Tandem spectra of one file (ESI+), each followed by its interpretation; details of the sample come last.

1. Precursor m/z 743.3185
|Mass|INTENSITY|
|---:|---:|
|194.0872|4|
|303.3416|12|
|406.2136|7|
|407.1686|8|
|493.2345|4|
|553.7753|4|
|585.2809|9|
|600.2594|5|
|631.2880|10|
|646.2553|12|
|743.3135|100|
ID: Unassigned. tR 9.1 min.

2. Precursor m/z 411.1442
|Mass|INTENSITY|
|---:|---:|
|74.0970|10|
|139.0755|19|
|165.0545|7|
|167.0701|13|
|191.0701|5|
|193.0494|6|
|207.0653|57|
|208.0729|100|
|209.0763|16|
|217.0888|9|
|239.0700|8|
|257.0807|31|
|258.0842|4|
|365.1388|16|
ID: Ion C23H23O7+, likely [M+H]+ of C23H22O7; structure open. Class: Isoflavonoids. tR 9.2 min.
Assigned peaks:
  m/z 365.1388 C22H21O5+ loss of CH2O2
  m/z 257.0807 C15H13O4+
  m/z 239.0700 C15H11O3+
  m/z 208.0729 C11H12O4+•
  m/z 207.0653 C11H11O4+
  m/z 193.0494 C10H9O4+
  m/z 191.0701 C11H11O3+
  m/z 167.0701 C9H11O3+
  m/z 165.0545 C9H9O3+
  m/z 139.0755 C8H11O2+

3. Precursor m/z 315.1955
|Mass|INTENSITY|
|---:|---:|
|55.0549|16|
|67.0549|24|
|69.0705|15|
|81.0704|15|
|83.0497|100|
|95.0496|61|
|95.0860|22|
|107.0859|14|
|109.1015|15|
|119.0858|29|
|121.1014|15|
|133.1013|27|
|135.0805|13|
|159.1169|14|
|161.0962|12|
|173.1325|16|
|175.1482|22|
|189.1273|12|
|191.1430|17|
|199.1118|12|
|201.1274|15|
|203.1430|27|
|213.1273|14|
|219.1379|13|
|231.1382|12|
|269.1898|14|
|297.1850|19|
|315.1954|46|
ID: The ion is C20H27O3+. tR 9.2 min.
Assigned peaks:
  m/z 315.1954 precursor
  m/z 297.1850 C20H25O2+ loss of H2O
  m/z 269.1898 C19H25O+ loss of CH2O2
  m/z 231.1382 C15H19O2+ loss of C5H8O
  m/z 219.1379 C14H19O2+ loss of C6H8O
  m/z 213.1273 C15H17O+
  m/z 203.1430 C14H19O+
  m/z 201.1274 C14H17O+
  m/z 199.1118 C14H15O+
  m/z 191.1430 C13H19O+
  m/z 189.1273 C13H17O+
  m/z 175.1482 C13H19+
  m/z 173.1325 C13H17+
  m/z 161.0962 C11H13O+
  m/z 159.1169 C12H15+
  m/z 135.0805 C9H11O+
  m/z 133.1013 C10H13+
  m/z 121.1014 C9H13+
  m/z 119.0858 C9H11+
  m/z 109.1015 C8H13+
  m/z 107.0859 C8H11+
  m/z 95.0860 C7H11+
  m/z 95.0496 C6H7O+
  m/z 83.0497 C5H7O+
  m/z 81.0704 C6H9+
  m/z 69.0705 C5H9+
  m/z 67.0549 C5H7+
  m/z 55.0549 C4H7+

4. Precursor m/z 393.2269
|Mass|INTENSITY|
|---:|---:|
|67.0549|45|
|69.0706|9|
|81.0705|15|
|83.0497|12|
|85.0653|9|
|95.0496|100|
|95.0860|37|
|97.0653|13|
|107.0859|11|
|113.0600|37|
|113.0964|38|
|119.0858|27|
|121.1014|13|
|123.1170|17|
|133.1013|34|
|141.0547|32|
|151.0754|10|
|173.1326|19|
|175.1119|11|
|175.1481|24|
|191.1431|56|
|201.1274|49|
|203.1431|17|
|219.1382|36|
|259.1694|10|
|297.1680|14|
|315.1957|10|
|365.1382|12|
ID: Neutral formula C22H34O7 ([M+H-H2O]+); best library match Forskolin, SMILES C12C(O)C(OC(C)=O)C3(C)OC(C)(C=C)CC(=O)C3(O)C1(C)C(O)CCC2(C)C. tR 9.2 min.
Assigned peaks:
  m/z 315.1957 C20H27O3+ loss of C2H6O3
  m/z 259.1694 C17H23O2+
  m/z 219.1382 C14H19O2+
  m/z 203.1431 C14H19O+
  m/z 201.1274 C14H17O+
  m/z 191.1431 C13H19O+
  m/z 175.1481 C13H19+
  m/z 175.1119 C12H15O+
  m/z 173.1326 C13H17+
  m/z 151.0754 C9H11O2+
  m/z 141.0547 C7H9O3+
  m/z 133.1013 C10H13+
  m/z 123.1170 C9H15+
  m/z 121.1014 C9H13+
  m/z 119.0858 C9H11+
  m/z 113.0964 C7H13O+
  m/z 113.0600 C6H9O2+
  m/z 107.0859 C8H11+
  m/z 97.0653 C6H9O+
  m/z 95.0860 C7H11+
  m/z 95.0496 C6H7O+
  m/z 85.0653 C5H9O+
  m/z 83.0497 C5H7O+
  m/z 81.0705 C6H9+
  m/z 69.0706 C5H9+
  m/z 67.0549 C5H7+

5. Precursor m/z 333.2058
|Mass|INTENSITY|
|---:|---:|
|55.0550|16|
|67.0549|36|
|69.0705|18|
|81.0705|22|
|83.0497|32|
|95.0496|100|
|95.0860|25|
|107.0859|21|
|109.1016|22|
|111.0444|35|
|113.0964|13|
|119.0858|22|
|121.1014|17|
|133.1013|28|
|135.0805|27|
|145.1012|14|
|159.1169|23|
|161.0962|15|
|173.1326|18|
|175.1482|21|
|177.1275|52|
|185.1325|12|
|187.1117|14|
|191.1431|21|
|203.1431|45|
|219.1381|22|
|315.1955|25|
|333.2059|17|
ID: The ion is C20H29O4+. tR 9.2 min.
Assigned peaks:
  m/z 333.2059 precursor
  m/z 315.1955 C20H27O3+ loss of H2O
  m/z 219.1381 C14H19O2+
  m/z 203.1431 C14H19O+
  m/z 191.1431 C13H19O+
  m/z 187.1117 C13H15O+
  m/z 185.1325 C14H17+
  m/z 177.1275 C12H17O+
  m/z 175.1482 C13H19+
  m/z 173.1326 C13H17+
  m/z 161.0962 C11H13O+
  m/z 159.1169 C12H15+
  m/z 145.1012 C11H13+
  m/z 135.0805 C9H11O+
  m/z 133.1013 C10H13+
  m/z 121.1014 C9H13+
  m/z 119.0858 C9H11+
  m/z 113.0964 C7H13O+
  m/z 111.0444 C6H7O2+
  m/z 109.1016 C8H13+
  m/z 107.0859 C8H11+
  m/z 95.0860 C7H11+
  m/z 95.0496 C6H7O+
  m/z 83.0497 C5H7O+
  m/z 81.0705 C6H9+
  m/z 69.0705 C5H9+
  m/z 67.0549 C5H7+
  m/z 55.0550 C4H7+

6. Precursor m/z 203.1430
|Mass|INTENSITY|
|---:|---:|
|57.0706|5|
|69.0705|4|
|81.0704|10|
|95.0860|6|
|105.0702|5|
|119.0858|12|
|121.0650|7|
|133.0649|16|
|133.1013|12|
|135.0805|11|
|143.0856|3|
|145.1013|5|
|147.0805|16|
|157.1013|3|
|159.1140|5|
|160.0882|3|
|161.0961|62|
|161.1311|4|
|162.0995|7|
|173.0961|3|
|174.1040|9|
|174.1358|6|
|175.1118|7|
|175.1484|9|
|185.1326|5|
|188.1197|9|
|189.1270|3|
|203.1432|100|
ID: The ion is C14H19O+. May be an in-source fragment of scan 3. tR 9.2 min.
Assigned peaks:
  m/z 203.1432 precursor
  m/z 189.1270 C13H17O+ loss of CH2
  m/z 188.1197 C13H16O+•
  m/z 185.1326 C14H17+ loss of H2O
  m/z 175.1484 C13H19+ loss of CO
  m/z 175.1118 C12H15O+ loss of C2H4
  m/z 174.1040 C12H14O+•
  m/z 173.0961 C12H13O+ loss of C2H6
  m/z 161.0961 C11H13O+ loss of C3H6
  m/z 157.1013 C12H13+ loss of C2H6O
  m/z 147.0805 C10H11O+ loss of C4H8
  m/z 145.1013 C11H13+ loss of C3H6O
  m/z 143.0856 C11H11+ loss of C3H8O
  m/z 135.0805 C9H11O+ loss of C5H8
  m/z 133.1013 C10H13+ loss of C4H6O
  m/z 133.0649 C9H9O+ loss of C5H10
  m/z 121.0650 C8H9O+ loss of C6H10
  m/z 119.0858 C9H11+ loss of C5H8O
  m/z 105.0702 C8H9+ loss of C6H10O
  m/z 95.0860 C7H11+
  m/z 81.0704 C6H9+
  m/z 69.0705 C5H9+
  m/z 57.0706 C4H9+

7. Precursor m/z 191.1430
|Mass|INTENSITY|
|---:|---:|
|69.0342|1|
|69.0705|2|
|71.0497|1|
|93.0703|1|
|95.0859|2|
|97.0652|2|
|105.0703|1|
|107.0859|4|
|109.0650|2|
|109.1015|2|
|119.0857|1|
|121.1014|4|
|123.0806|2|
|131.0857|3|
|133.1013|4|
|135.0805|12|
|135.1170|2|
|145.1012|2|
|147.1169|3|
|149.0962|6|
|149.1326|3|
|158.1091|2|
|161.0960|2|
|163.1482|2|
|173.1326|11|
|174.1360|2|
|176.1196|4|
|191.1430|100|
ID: The ion is C13H19O+. tR 9.2 min.
Assigned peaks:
  m/z 191.1430 precursor
  m/z 176.1196 C12H16O+•
  m/z 173.1326 C13H17+ loss of H2O
  m/z 163.1482 C12H19+ loss of CO
  m/z 161.0960 C11H13O+ loss of C2H6
  m/z 158.1091 C12H14+•
  m/z 149.1326 C11H17+ loss of C2H2O
  m/z 149.0962 C10H13O+ loss of C3H6
  m/z 147.1169 C11H15+ loss of C2H4O
  m/z 145.1012 C11H13+ loss of C2H6O
  m/z 135.1170 C10H15+ loss of C3H4O
  m/z 135.0805 C9H11O+ loss of C4H8
  m/z 133.1013 C10H13+ loss of C3H6O
  m/z 131.0857 C10H11+ loss of C3H8O
  m/z 123.0806 C8H11O+ loss of C5H8
  m/z 121.1014 C9H13+ loss of C4H6O
  m/z 119.0857 C9H11+ loss of C4H8O
  m/z 109.1015 C8H13+ loss of C5H6O
  m/z 109.0650 C7H9O+ loss of C6H10
  m/z 107.0859 C8H11+ loss of C5H8O
  m/z 105.0703 C8H9+ loss of C5H10O
  m/z 97.0652 C6H9O+ loss of C7H10
  m/z 95.0859 C7H11+ loss of C6H8O
  m/z 93.0703 C7H9+ loss of C6H10O
  m/z 71.0497 C4H7O+
  m/z 69.0705 C5H9+
  m/z 69.0342 C4H5O+

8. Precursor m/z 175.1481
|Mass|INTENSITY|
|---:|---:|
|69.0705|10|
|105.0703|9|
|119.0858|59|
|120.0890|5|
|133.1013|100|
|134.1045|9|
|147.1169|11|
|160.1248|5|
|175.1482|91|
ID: The ion is C13H19+. tR 9.2 min.
Structure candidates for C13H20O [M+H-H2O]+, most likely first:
  2,5,5-trimethyl-1,3,6,7-tetrahydronaphthalen-2-ol, CC1(O)CC=C2C(=CCCC2(C)C)C1 (0.12)
  CC1=CC2=CC(O)CC(C)(C)C2CC1 (in silico) (0.03)
  something else (0.85)
Assigned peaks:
  m/z 175.1482 precursor
  m/z 147.1169 C11H15+ loss of C2H4
  m/z 133.1013 C10H13+ loss of C3H6
  m/z 119.0858 C9H11+ loss of C4H8
  m/z 105.0703 C8H9+ loss of C5H10
  m/z 69.0705 C5H9+

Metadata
Acquired on: Q Exactive HF
Preparation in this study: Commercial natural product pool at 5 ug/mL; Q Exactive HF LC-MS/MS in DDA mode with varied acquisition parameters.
Study design: A commercial natural products pool at 5 ug/mL was analysed by LC-MS/MS with data-dependent acquisition. Individual DDA parameters (AGC target, collision energy, Top N, exclusion, isolation window, resolution, microscans) were varied to find the best settings.
Material: commercial natural products pool
Method: DDA, isolation window setting 3
Dose: 5 ug/mL
Data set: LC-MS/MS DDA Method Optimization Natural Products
